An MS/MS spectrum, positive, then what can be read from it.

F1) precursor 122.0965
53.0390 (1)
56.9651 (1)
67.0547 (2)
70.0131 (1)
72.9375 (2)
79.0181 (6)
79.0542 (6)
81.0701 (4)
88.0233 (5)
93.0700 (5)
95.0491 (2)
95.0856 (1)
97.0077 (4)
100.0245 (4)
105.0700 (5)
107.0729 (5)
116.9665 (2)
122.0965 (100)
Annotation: The ion is C8H12N+. Retention 2.9 min.
Peak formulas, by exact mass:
122.0965 = precursor
107.0729 = C7H9N+•
105.0700 = C8H9+ (loss of NH3)
95.0856 = C7H11+ (loss of HCN)
93.0700 = C7H9+ (loss of CH3N)
81.0701 = C6H9+ (loss of C2H3N)
79.0542 = C6H7+ (loss of C2H5N)
67.0547 = C5H7+ (loss of C3H5N)
53.0390 = C4H5+ (loss of C4H7N)

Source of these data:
Species: Rattus norvegicus
Mass spectrometer: Q Exactive
Preparation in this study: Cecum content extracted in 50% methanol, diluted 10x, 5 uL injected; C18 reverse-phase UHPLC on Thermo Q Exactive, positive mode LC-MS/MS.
Extract: 50% MeOH
Method: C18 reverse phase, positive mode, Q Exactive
Material: cecum
Setting: site MI
Project: CMI - SEED - Cecum Metabolomics
Tags: rat, cecum, SEED, CMI
Repository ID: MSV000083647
